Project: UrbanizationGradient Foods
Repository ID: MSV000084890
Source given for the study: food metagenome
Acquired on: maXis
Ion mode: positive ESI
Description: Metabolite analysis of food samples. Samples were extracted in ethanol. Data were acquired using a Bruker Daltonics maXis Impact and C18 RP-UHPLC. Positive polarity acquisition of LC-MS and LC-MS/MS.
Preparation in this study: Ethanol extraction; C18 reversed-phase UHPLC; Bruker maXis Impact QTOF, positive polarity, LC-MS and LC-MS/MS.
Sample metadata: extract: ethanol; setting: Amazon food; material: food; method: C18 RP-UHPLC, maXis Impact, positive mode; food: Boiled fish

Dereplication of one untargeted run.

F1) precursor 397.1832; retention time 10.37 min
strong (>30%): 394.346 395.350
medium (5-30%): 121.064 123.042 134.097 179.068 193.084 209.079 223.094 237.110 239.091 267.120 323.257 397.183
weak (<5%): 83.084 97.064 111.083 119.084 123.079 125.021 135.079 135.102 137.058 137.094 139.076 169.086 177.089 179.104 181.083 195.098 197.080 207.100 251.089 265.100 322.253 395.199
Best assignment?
Not annotated.

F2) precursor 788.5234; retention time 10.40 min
strong (>30%): 184.073 [C5H15NO4P+] 647.503 [C43H67O4+] 648.507
medium (5-30%): 115.074 119.085 [C9H11+] 123.041 123.080 137.057 181.083 185.079 187.037 [C4H12O6P+] 193.086 [C11H13O3+] 197.078 209.077 223.094 237.110 255.121 311.148 329.157 413.179 649.510
weak (<5%): 87.044 [C4H7O2+] 95.086 [C7H11+] 163.074 195.100 [C11H15O3+] 211.092 251.125 267.122 [C14H19O5+] 271.118 345.153 354.277 397.185 411.203 443.224 457.234 [C23H38O7P+] 471.221
What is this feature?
Composition C45H75NO8P+; not identified further. Class: Glycerophospholipids.

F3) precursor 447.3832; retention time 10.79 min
strong (>30%): 135.080 [C9H11O+] 163.075 [C10H11O2+] 165.091 [C10H13O2+]
medium (5-30%): 107.085 [C8H11+] 139.075 [C8H11O2+] 149.096 [C10H13O+] 166.094 177.091 [C11H13O2+] 181.086 191.106 [C12H15O2+] 205.122 [C13H17O2+] 429.373 [C29H49O2+]
weak (<5%): 95.085 109.100 123.080 137.095 [C9H13O+] 153.091 [C9H13O2+] 163.111 164.079 219.137 430.378 447.382 [precursor]
Best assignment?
Composition C29H51O3+; not identified further.

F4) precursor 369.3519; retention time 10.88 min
strong (>30%): 95.086 [C7H11+] 105.070 [C8H9+] 109.101 [C8H13+] 121.101 [C9H13+] 133.101 [C10H13+] 135.116 [C10H15+] 147.116 [C11H15+] 149.132 [C11H17+] 161.132 [C12H17+] 175.147 [C13H19+] 369.352 [precursor]
medium (5-30%): 79.055 [C6H7+] 81.070 [C6H9+] 83.086 [C6H11+] 91.054 [C7H7+] 93.070 [C7H9+] 97.065 107.086 [C8H11+] 119.085 [C9H11+] 123.042 123.080 123.116 [C9H15+] 145.100 [C11H13+] 148.120 159.117 [C12H15+] 163.146 173.134 179.067 189.164 [C14H21+] 201.163 [C15H21+] 203.178 [C15H23+] 209.078 215.179 [C16H23+] 237.109 243.210 [C18H27+] 259.242 [C19H31+]
Annotation?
Composition C27H45+; not identified further. Class: Steroids and steroid derivatives.

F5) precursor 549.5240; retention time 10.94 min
strong (>30%): 97.065 [C6H9O+] 109.101 [C8H13+] 123.041 123.116 [C9H15+] 151.148 [C11H19+] 237.111 531.515 [C36H67O2+] 547.508
medium (5-30%): 95.084 [C7H11+] 97.100 [C7H13+] 111.080 [C7H11O+] 111.116 [C8H15+] 113.058 121.062 121.102 [C9H13+] 123.083 137.059 137.095 [C9H13O+] 137.133 [C10H17+] 155.105 163.148 [C12H19+] 165.054 165.091 [C10H13O2+] 179.067 179.105 195.101 197.079 209.078 255.118 267.119 279.120 293.138 295.151 323.145 532.514 547.398
Best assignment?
Formula only (level 4): ion C36H69O3+; adduct uncertain.

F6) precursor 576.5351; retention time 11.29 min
strong (>30%): 145.101 [C11H13+] 257.226 [C19H29+] 274.252 [C19H32N+] 284.294 [C18H38NO+] 292.264 [C19H34NO+]
medium (5-30%): 81.070 [C6H9+] 83.087 95.086 [C7H11+] 97.065 [C6H9O+] 109.102 115.075 [C6H11O2+] 121.101 [C9H13+] 123.042 123.080 123.116 133.102 [C10H13+] 135.115 137.057 147.118 [C11H15+] 159.117 [C12H15+] 173.131 179.179 [C13H23+] 181.084 195.099 209.077 231.209 [C17H27+] 258.230 275.245 279.120 293.138 293.267 295.154 323.149 329.157 380.351 [C24H46NO2+] 558.528
Identity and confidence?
Likely formula C37H69NO3 ([M+H]+, ion C37H70NO3+). Class: Sphingolipids.
